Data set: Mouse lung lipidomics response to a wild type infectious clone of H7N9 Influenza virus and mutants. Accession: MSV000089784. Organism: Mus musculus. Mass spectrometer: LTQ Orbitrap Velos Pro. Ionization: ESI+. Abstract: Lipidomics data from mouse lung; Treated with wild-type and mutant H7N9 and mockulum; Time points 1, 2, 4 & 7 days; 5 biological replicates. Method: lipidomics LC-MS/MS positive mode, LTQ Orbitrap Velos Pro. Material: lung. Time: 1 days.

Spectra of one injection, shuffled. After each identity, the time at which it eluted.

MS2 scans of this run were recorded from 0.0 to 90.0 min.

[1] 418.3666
    mz 95.0855 | RelativeIntensity 11 | label C7H11+
    mz 109.1012 | RelativeIntensity 12 | label C8H13+
    mz 133.1011 | RelativeIntensity 22 | label C10H13+
    mz 145.1011 | RelativeIntensity 12 | label C11H13+
    mz 147.1167 | RelativeIntensity 14 | label C11H15+
    mz 151.1116 | RelativeIntensity 9 | label C10H15O+
    mz 157.1009 | RelativeIntensity 8 | label C12H13+
    mz 159.1168 | RelativeIntensity 19 | label C12H15+
    mz 187.1476 | RelativeIntensity 7 | label C14H19+
    mz 213.1633 | RelativeIntensity 10 | label C16H21+
    mz 253.1950 | RelativeIntensity 12
    mz 255.2104 | RelativeIntensity 15
    mz 271.2052 | RelativeIntensity 14
    mz 365.3203 | RelativeIntensity 34 | label C27H41+
    mz 382.3464 | RelativeIntensity 8 | label C27H44N+
    mz 383.3305 | RelativeIntensity 23 | label C27H43O+
    mz 400.3573 | RelativeIntensity 100 | label C27H46NO+
    mz 418.3675 | RelativeIntensity 57 | label precursor
Annotation: The ion is C27H48NO2+. Elutes at 49.5 min.

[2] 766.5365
    mz 91.0544 | RelativeIntensity 10 | label C7H7+
    mz 93.0701 | RelativeIntensity 8 | label C7H9+
    mz 95.0857 | RelativeIntensity 18 | label C7H11+
    mz 97.1014 | RelativeIntensity 6 | label C7H13+
    mz 105.0700 | RelativeIntensity 8 | label C8H9+
    mz 107.0857 | RelativeIntensity 6 | label C8H11+
    mz 109.1014 | RelativeIntensity 11 | label C8H13+
    mz 117.0700 | RelativeIntensity 7 | label C9H9+
    mz 119.0856 | RelativeIntensity 11 | label C9H11+
    mz 121.1014 | RelativeIntensity 8 | label C9H13+
    mz 131.0856 | RelativeIntensity 8 | label C10H11+
    mz 133.1013 | RelativeIntensity 8 | label C10H13+
    mz 135.1170 | RelativeIntensity 6 | label C10H15+
    mz 184.0733 | RelativeIntensity 64 | label C5H15NO4P+
    mz 203.1793 | RelativeIntensity 9 | label C15H23+
    mz 265.2528 | RelativeIntensity 7 | label C18H33O+
    mz 339.2897 | RelativeIntensity 43 | label C21H39O3+
    mz 625.5183 | RelativeIntensity 100 | label C41H69O4+
Annotation: The ion is C43H77NO8P+. Elutes at 52.4 min.

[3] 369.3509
    mz 95.0857 | RelativeIntensity 12 | label C7H11+
    mz 109.1013 | RelativeIntensity 16 | label C8H13+
    mz 121.1013 | RelativeIntensity 7 | label C9H13+
    mz 123.1169 | RelativeIntensity 9 | label C9H15+
    mz 135.1169 | RelativeIntensity 22 | label C10H15+
    mz 147.1169 | RelativeIntensity 29 | label C11H15+
    mz 149.1325 | RelativeIntensity 13 | label C11H17+
    mz 161.1324 | RelativeIntensity 29 | label C12H17+
    mz 175.1481 | RelativeIntensity 14 | label C13H19+
    mz 189.1636 | RelativeIntensity 9 | label C14H21+
    mz 203.1793 | RelativeIntensity 8 | label C15H23+
    mz 215.1793 | RelativeIntensity 10 | label C16H23+
    mz 233.2262 | RelativeIntensity 8 | label C17H29+
    mz 243.2108 | RelativeIntensity 11 | label C18H27+
    mz 257.2264 | RelativeIntensity 8 | label C19H29+
    mz 259.2420 | RelativeIntensity 11 | label C19H31+
    mz 287.2734 | RelativeIntensity 7 | label C21H35+
    mz 369.3517 | RelativeIntensity 100 | label precursor
Annotation: The ion is C27H45+. Elutes at 49.5 min.

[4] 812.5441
    mz 95.0857 | RelativeIntensity 3
    mz 109.1014 | RelativeIntensity 2
    mz 120.9661 | RelativeIntensity 7
    mz 124.9999 | RelativeIntensity 3
    mz 146.9819 | RelativeIntensity 19
    mz 164.0087 | RelativeIntensity 2
    mz 184.0733 | RelativeIntensity 100 | label C5H15NO4P+
    mz 185.0770 | RelativeIntensity 15
    mz 186.0777 | RelativeIntensity 9
    mz 207.9979 | RelativeIntensity 30
    mz 279.2682 | RelativeIntensity 5 | label C19H35O+
    mz 341.3050 | RelativeIntensity 11 | label C21H41O3+
    mz 605.5496 | RelativeIntensity 8 | label C39H73O4+
    mz 627.5335 | RelativeIntensity 12 | label C41H71O4+
    mz 629.4888 | RelativeIntensity 16 | label C36H70O6P+
    mz 671.4989 | RelativeIntensity 7 | label C38H72O7P+
    mz 753.4827 | RelativeIntensity 15
Annotation: Lipid PS 38:4 (C44H78NO10P, [M+H]+); chains and positions are not fixed. Elutes at 53.2 min.

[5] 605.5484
    mz 93.0701 | RelativeIntensity 8 | label C7H9+
    mz 95.0858 | RelativeIntensity 66 | label C7H11+
    mz 97.1014 | RelativeIntensity 34 | label C7H13+
    mz 107.0858 | RelativeIntensity 7 | label C8H11+
    mz 109.1014 | RelativeIntensity 46 | label C8H13+
    mz 111.1170 | RelativeIntensity 20 | label C8H15+
    mz 121.1014 | RelativeIntensity 27 | label C9H13+
    mz 123.1169 | RelativeIntensity 22 | label C9H15+
    mz 135.1170 | RelativeIntensity 26 | label C10H15+
    mz 137.1326 | RelativeIntensity 11 | label C10H17+
    mz 149.1326 | RelativeIntensity 13 | label C11H17+
    mz 151.1483 | RelativeIntensity 7 | label C11H19+
    mz 163.1481 | RelativeIntensity 5 | label C12H19+
    mz 165.1638 | RelativeIntensity 5 | label C12H21+
    mz 247.2421 | RelativeIntensity 12 | label C18H31+
    mz 265.2527 | RelativeIntensity 23 | label C18H33O+
    mz 267.2685 | RelativeIntensity 9 | label C18H35O+
    mz 605.5504 | RelativeIntensity 100 | label precursor
Annotation: Ion C39H73O4+, likely [M+H-H2O]+ of C39H74O5; structure open. Class: Glycerolipids. Elutes at 51.6 min.

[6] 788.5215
    mz 91.0544 | RelativeIntensity 10 | label C7H7+
    mz 93.0700 | RelativeIntensity 9 | label C7H9+
    mz 95.0857 | RelativeIntensity 13 | label C7H11+
    mz 105.0700 | RelativeIntensity 10 | label C8H9+
    mz 107.0856 | RelativeIntensity 7 | label C8H11+
    mz 109.1013 | RelativeIntensity 7 | label C8H13+
    mz 117.0700 | RelativeIntensity 6 | label C9H9+
    mz 119.0856 | RelativeIntensity 13 | label C9H11+
    mz 121.1013 | RelativeIntensity 8 | label C9H13+
    mz 131.0856 | RelativeIntensity 8 | label C10H11+
    mz 133.1012 | RelativeIntensity 11 | label C10H13+
    mz 145.1012 | RelativeIntensity 6 | label C11H13+
    mz 147.1169 | RelativeIntensity 5 | label C11H15+
    mz 184.0732 | RelativeIntensity 100 | label C5H15NO4P+
    mz 203.1793 | RelativeIntensity 10 | label C15H23+
    mz 361.2739 | RelativeIntensity 16 | label C23H37O3+
    mz 603.5336 | RelativeIntensity 13 | label C39H71O4+
    mz 647.5027 | RelativeIntensity 65 | label C43H67O4+
Annotation: The ion is C45H75NO8P+. Elutes at 48.5 min.

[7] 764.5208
    mz 91.0544 | RelativeIntensity 8 | label C7H7+
    mz 93.0700 | RelativeIntensity 6 | label C7H9+
    mz 95.0856 | RelativeIntensity 12 | label C7H11+
    mz 105.0699 | RelativeIntensity 6 | label C8H9+
    mz 107.0856 | RelativeIntensity 4
    mz 109.1012 | RelativeIntensity 8 | label C8H13+
    mz 117.0699 | RelativeIntensity 6 | label C9H9+
    mz 119.0855 | RelativeIntensity 7 | label C9H11+
    mz 123.1168 | RelativeIntensity 4
    mz 131.0854 | RelativeIntensity 8 | label C10H11+
    mz 133.1012 | RelativeIntensity 5 | label C10H13+
    mz 145.1011 | RelativeIntensity 5 | label C11H13+
    mz 184.0731 | RelativeIntensity 42 | label C5H15NO4P+
    mz 239.2368 | RelativeIntensity 7 | label C16H31O+
    mz 313.2737 | RelativeIntensity 10 | label C19H37O3+
    mz 354.2788 | RelativeIntensity 5 | label C24H36NO+
    mz 385.2737 | RelativeIntensity 4
    mz 623.5031 | RelativeIntensity 100 | label C41H67O4+
Annotation: The ion is C43H75NO8P+. Class: Glycerophospholipids. Elutes at 51.6 min.

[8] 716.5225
    mz 93.0701 | RelativeIntensity 2
    mz 95.0857 | RelativeIntensity 15 | label C7H11+
    mz 97.1013 | RelativeIntensity 4 | label C7H13+
    mz 107.0852 | RelativeIntensity 2
    mz 109.1013 | RelativeIntensity 12 | label C8H13+
    mz 121.1010 | RelativeIntensity 3
    mz 123.1167 | RelativeIntensity 8 | label C9H15+
    mz 133.1013 | RelativeIntensity 2
    mz 135.1168 | RelativeIntensity 3
    mz 137.1327 | RelativeIntensity 4 | label C10H17+
    mz 149.1321 | RelativeIntensity 3
    mz 184.0731 | RelativeIntensity 32 | label C5H15NO4P+
    mz 239.2365 | RelativeIntensity 6 | label C16H31O+
    mz 263.2362 | RelativeIntensity 8 | label C18H31O+
    mz 306.2790 | RelativeIntensity 5 | label C20H36NO+
    mz 313.2739 | RelativeIntensity 4
    mz 337.2734 | RelativeIntensity 3
    mz 575.5030 | RelativeIntensity 100 | label C37H67O4+
Annotation: The ion is C39H75NO8P+. Elutes at 53.3 min.

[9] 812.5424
    mz 91.0543 | RelativeIntensity 18 | label C7H7+
    mz 93.0700 | RelativeIntensity 9 | label C7H9+
    mz 95.0856 | RelativeIntensity 22 | label C7H11+
    mz 97.1013 | RelativeIntensity 8 | label C7H13+
    mz 105.0700 | RelativeIntensity 11 | label C8H9+
    mz 109.1013 | RelativeIntensity 14 | label C8H13+
    mz 119.0854 | RelativeIntensity 16 | label C9H11+
    mz 120.9661 | RelativeIntensity 15
    mz 121.1012 | RelativeIntensity 9 | label C9H13+
    mz 123.1169 | RelativeIntensity 7 | label C9H15+
    mz 133.1013 | RelativeIntensity 12 | label C10H13+
    mz 184.0732 | RelativeIntensity 100 | label C5H15NO4P+
    mz 185.0768 | RelativeIntensity 7
    mz 203.1789 | RelativeIntensity 9 | label C15H23+
    mz 207.9977 | RelativeIntensity 36
    mz 341.3049 | RelativeIntensity 40 | label C21H41O3+
    mz 605.5506 | RelativeIntensity 7 | label C39H73O4+
    mz 627.5338 | RelativeIntensity 8 | label C41H71O4+
Annotation: Ion C44H79NO10P+, likely [M+H]+ of C44H78NO10P; structure open. Elutes at 48.2 min.

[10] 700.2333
    mz 207.0015 | RelativeIntensity 4
    mz 222.9745 | RelativeIntensity 13 | label C10H8BrO+
    mz 266.9092 | RelativeIntensity 5
    mz 280.9914 | RelativeIntensity 6 | label C11H10BrN2O2+
    mz 297.0883 | RelativeIntensity 7 | label C19H12F3+
    mz 341.0095 | RelativeIntensity 4
    mz 355.0459 | RelativeIntensity 38
    mz 364.3529 | RelativeIntensity 3
    mz 371.0808 | RelativeIntensity 95
    mz 371.9464 | RelativeIntensity 3
    mz 429.0059 | RelativeIntensity 15
    mz 445.1113 | RelativeIntensity 100
    mz 503.2688 | RelativeIntensity 3
    mz 519.1218 | RelativeIntensity 17
    mz 559.5195 | RelativeIntensity 5
    mz 593.2234 | RelativeIntensity 3
    mz 681.5696 | RelativeIntensity 3
    mz 682.5871 | RelativeIntensity 7
Annotation: Best formula C36H41BrF3N3O3 as [M+H]+; not identified further. Elutes at 53.5 min.

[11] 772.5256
    mz 91.0544 | RelativeIntensity 7 | label C7H7+
    mz 93.0700 | RelativeIntensity 9 | label C7H9+
    mz 95.0857 | RelativeIntensity 7 | label C7H11+
    mz 105.0700 | RelativeIntensity 7 | label C8H9+
    mz 107.0856 | RelativeIntensity 7 | label C8H11+
    mz 109.1012 | RelativeIntensity 4 | label C8H13+
    mz 117.0698 | RelativeIntensity 6 | label C9H9+
    mz 119.0855 | RelativeIntensity 9 | label C9H11+
    mz 121.1012 | RelativeIntensity 6 | label C9H13+
    mz 131.0855 | RelativeIntensity 9 | label C10H11+
    mz 133.1011 | RelativeIntensity 6 | label C10H13+
    mz 145.1012 | RelativeIntensity 7 | label C11H13+
    mz 147.1167 | RelativeIntensity 4 | label C11H15+
    mz 184.0732 | RelativeIntensity 64 | label C5H15NO4P+
    mz 185.0770 | RelativeIntensity 5
    mz 290.2842 | RelativeIntensity 13 | label C20H36N+
    mz 385.2737 | RelativeIntensity 100 | label C25H37O3+
    mz 388.2610 | RelativeIntensity 27 | label C20H39NO4P+
Annotation: The ion is C45H75NO7P+. Elutes at 50.8 min.

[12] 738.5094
    mz 91.0544 | RelativeIntensity 29 | label C7H7+
    mz 93.0700 | RelativeIntensity 25 | label C7H9+
    mz 95.0856 | RelativeIntensity 36 | label C7H11+
    mz 97.1012 | RelativeIntensity 16 | label C7H13+
    mz 105.0700 | RelativeIntensity 24 | label C8H9+
    mz 107.0856 | RelativeIntensity 19 | label C8H11+
    mz 109.1012 | RelativeIntensity 20 | label C8H13+
    mz 119.0855 | RelativeIntensity 34 | label C9H11+
    mz 121.1012 | RelativeIntensity 37 | label C9H13+
    mz 133.1012 | RelativeIntensity 25 | label C10H13+
    mz 135.1168 | RelativeIntensity 28 | label C10H15+
    mz 149.1324 | RelativeIntensity 14 | label C11H17+
    mz 184.0731 | RelativeIntensity 24 | label C5H15NO4P+
    mz 203.1792 | RelativeIntensity 21 | label C15H23+
    mz 237.2210 | RelativeIntensity 16 | label C16H29O+
    mz 311.2579 | RelativeIntensity 100 | label C19H35O3+
    mz 330.2791 | RelativeIntensity 15 | label C22H36NO+
    mz 597.4861 | RelativeIntensity 28
Annotation: The ion is C41H73NO8P+. Elutes at 48.0 min.

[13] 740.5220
    mz 91.0544 | RelativeIntensity 9 | label C7H7+
    mz 93.0700 | RelativeIntensity 6 | label C7H9+
    mz 95.0857 | RelativeIntensity 16 | label C7H11+
    mz 105.0700 | RelativeIntensity 9 | label C8H9+
    mz 107.0857 | RelativeIntensity 5 | label C8H11+
    mz 109.1013 | RelativeIntensity 11 | label C8H13+
    mz 119.0855 | RelativeIntensity 13 | label C9H11+
    mz 121.1013 | RelativeIntensity 6 | label C9H13+
    mz 123.1168 | RelativeIntensity 7 | label C9H15+
    mz 133.1012 | RelativeIntensity 10 | label C10H13+
    mz 147.1169 | RelativeIntensity 5 | label C11H15+
    mz 184.0732 | RelativeIntensity 19 | label C5H15NO4P+
    mz 203.1792 | RelativeIntensity 16 | label C15H23+
    mz 239.2369 | RelativeIntensity 10 | label C16H31O+
    mz 313.2738 | RelativeIntensity 100 | label C19H37O3+
    mz 330.2790 | RelativeIntensity 10 | label C22H36NO+
    mz 367.2842 | RelativeIntensity 8 | label C22H39O4+
    mz 599.5027 | RelativeIntensity 81 | label C39H67O4+
Annotation: The ion is C41H75NO8P+. Elutes at 51.9 min.

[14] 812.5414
    mz 95.0857 | RelativeIntensity 4
    mz 105.0703 | RelativeIntensity 2
    mz 109.1014 | RelativeIntensity 3
    mz 119.0856 | RelativeIntensity 3
    mz 120.9663 | RelativeIntensity 6
    mz 124.9999 | RelativeIntensity 3
    mz 133.1013 | RelativeIntensity 3
    mz 146.9820 | RelativeIntensity 2
    mz 164.0083 | RelativeIntensity 6
    mz 184.0733 | RelativeIntensity 100 | label C5H15NO4P+
    mz 185.0770 | RelativeIntensity 6
    mz 203.1796 | RelativeIntensity 3
    mz 207.9979 | RelativeIntensity 14
    mz 341.3051 | RelativeIntensity 23 | label C21H41O3+
    mz 605.5509 | RelativeIntensity 4
    mz 627.5334 | RelativeIntensity 17 | label C41H71O4+
    mz 649.5197 | RelativeIntensity 4
    mz 671.4999 | RelativeIntensity 16 | label C38H72O7P+
Annotation: Ion C44H79NO10P+, likely [M+H]+ of C44H78NO10P; structure open. Class: Glycerophospholipids. Elutes at 51.6 min.

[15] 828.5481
    mz 146.9818 | RelativeIntensity 44 | label C2H5NaO4P+
    mz 184.0732 | RelativeIntensity 6
    mz 305.9806 | RelativeIntensity 4
    mz 441.2377 | RelativeIntensity 2
    mz 513.2373 | RelativeIntensity 4 | label C27H39NaO6P+
    mz 623.5034 | RelativeIntensity 20
    mz 645.4848 | RelativeIntensity 100
    mz 769.4769 | RelativeIntensity 10 | label C43H71NaO8P+
Annotation: Ion C46H80NNaO8P+, likely [M+Na]+ of C46H80NO8P; structure open. Elutes at 51.0 min.

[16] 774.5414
    mz 91.0544 | RelativeIntensity 8 | label C7H7+
    mz 93.0700 | RelativeIntensity 9 | label C7H9+
    mz 95.0857 | RelativeIntensity 7 | label C7H11+
    mz 105.0700 | RelativeIntensity 8 | label C8H9+
    mz 107.0857 | RelativeIntensity 7 | label C8H11+
    mz 109.1012 | RelativeIntensity 3 | label C8H13+
    mz 117.0700 | RelativeIntensity 6 | label C9H9+
    mz 119.0856 | RelativeIntensity 9 | label C9H11+
    mz 121.1012 | RelativeIntensity 6 | label C9H13+
    mz 131.0855 | RelativeIntensity 7 | label C10H11+
    mz 133.1011 | RelativeIntensity 7 | label C10H13+
    mz 145.1012 | RelativeIntensity 5 | label C11H13+
    mz 147.1169 | RelativeIntensity 4 | label C11H15+
    mz 159.1169 | RelativeIntensity 4 | label C12H15+
    mz 184.0732 | RelativeIntensity 29 | label C5H15NO4P+
    mz 292.3000 | RelativeIntensity 18 | label C20H38N+
    mz 385.2739 | RelativeIntensity 100 | label C25H37O3+
    mz 390.2768 | RelativeIntensity 27 | label C20H41NO4P+
Annotation: [M+H]+ of PE O-40:8, C45H76NO7P; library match, given at the level the spectrum supports. Elutes at 53.6 min.

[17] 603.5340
    mz 93.0701 | RelativeIntensity 12 | label C7H9+
    mz 95.0857 | RelativeIntensity 61 | label C7H11+
    mz 97.1013 | RelativeIntensity 26 | label C7H13+
    mz 107.0857 | RelativeIntensity 11 | label C8H11+
    mz 109.1013 | RelativeIntensity 40 | label C8H13+
    mz 111.1169 | RelativeIntensity 16 | label C8H15+
    mz 121.1013 | RelativeIntensity 30 | label C9H13+
    mz 123.1168 | RelativeIntensity 24 | label C9H15+
    mz 135.1169 | RelativeIntensity 27 | label C10H15+
    mz 137.1325 | RelativeIntensity 10 | label C10H17+
    mz 149.1325 | RelativeIntensity 15 | label C11H17+
    mz 151.1481 | RelativeIntensity 6 | label C11H19+
    mz 153.1274 | RelativeIntensity 5 | label C10H17O+
    mz 163.1482 | RelativeIntensity 7 | label C12H19+
    mz 247.2420 | RelativeIntensity 9 | label C18H31+
    mz 263.2370 | RelativeIntensity 8 | label C18H31O+
    mz 265.2527 | RelativeIntensity 26 | label C18H33O+
    mz 603.5341 | RelativeIntensity 100 | label precursor
Annotation: Ion C39H71O4+, likely [M+H-H2O]+ of C39H72O5; structure open. Elutes at 47.7 min.
